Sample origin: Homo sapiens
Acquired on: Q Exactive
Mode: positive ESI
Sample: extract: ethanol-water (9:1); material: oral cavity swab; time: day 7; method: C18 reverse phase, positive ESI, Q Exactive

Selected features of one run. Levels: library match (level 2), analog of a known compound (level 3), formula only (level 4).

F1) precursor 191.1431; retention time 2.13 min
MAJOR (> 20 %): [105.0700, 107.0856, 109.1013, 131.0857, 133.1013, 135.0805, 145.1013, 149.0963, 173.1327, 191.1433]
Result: The ion is C13H19O+. Confidence 1.00.
Peaks: 105.0700: C8H9+ loss of C5H10O | 107.0856: C8H11+ loss of C5H8O | 109.1013: C8H13+ loss of C5H6O | 131.0857: C10H11+ loss of C3H8O | 133.1013: C10H13+ loss of C3H6O | 135.0805: C9H11O+ loss of C4H8 | 145.1013: C11H13+ loss of C2H6O | 149.0963: C10H13O+ loss of C3H6 | 173.1327: C13H17+ loss of H2O | 191.1433: precursor

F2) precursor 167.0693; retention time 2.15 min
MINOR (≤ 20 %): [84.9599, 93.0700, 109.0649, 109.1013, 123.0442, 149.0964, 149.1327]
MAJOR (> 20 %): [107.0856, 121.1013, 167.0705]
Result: The ion is C9H11O3+. May be an in-source fragment. Confidence 1.00.
Peaks: 93.0700: C7H9+ loss of C2H2O3 | 109.0649: C7H9O+ loss of C2H2O2 | 123.0442: C7H7O2+ loss of C2H4O | 167.0705: precursor

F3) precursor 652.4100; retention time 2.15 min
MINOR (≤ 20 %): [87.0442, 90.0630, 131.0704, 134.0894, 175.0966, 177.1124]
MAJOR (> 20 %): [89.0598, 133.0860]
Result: Formula C28H58O15, ion [M+NH4]+. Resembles HO-PEG14-OH (OCCOCCOCCOCCOCCOCCOCCOCCOCCOCCOCCOCCOCCOCCO) but not peak for peak; possibly an isomer.
Peaks: 87.0442: C4H7O2+ | 89.0598: C4H9O2+ | 131.0704: C6H11O3+ | 133.0860: C6H13O3+ | 175.0966: C8H15O4+ | 177.1124: C8H17O4+

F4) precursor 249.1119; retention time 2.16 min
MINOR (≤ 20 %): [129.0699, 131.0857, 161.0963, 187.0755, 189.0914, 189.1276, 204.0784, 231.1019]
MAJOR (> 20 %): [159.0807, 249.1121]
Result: The ion is C14H17O4+. Confidence 1.00.
Peaks: 129.0699: C10H9+ | 131.0857: C10H11+ | 159.0807: C11H11O+ loss of C3H6O3 | 161.0963: C11H13O+ loss of C3H4O3 | 187.0755: C12H11O2+ loss of C2H6O2 | 189.0914: C12H13O2+ loss of C2H4O2 | 204.0784: C12H12O3+• | 231.1019: C14H15O3+ loss of H2O | 249.1121: precursor

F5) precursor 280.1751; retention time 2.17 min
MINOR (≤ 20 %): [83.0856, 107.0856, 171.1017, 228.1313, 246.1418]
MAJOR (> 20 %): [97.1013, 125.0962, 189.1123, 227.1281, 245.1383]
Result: Ion C12H26NO6+, likely [M+NH4]+ of C12H22O6; structure open. Confidence 1.00.
Peaks: 83.0856: C6H11+ | 97.1013: C7H13+ | 107.0856: C8H11+ | 125.0962: C8H13O+ | 171.1017: C9H15O3+ | 189.1123: C9H17O4+ loss of C3H9NO2 | 227.1281: C12H19O4+ loss of 2 H2O + NH3 | 245.1383: C12H21O5+ loss of H2O + NH3
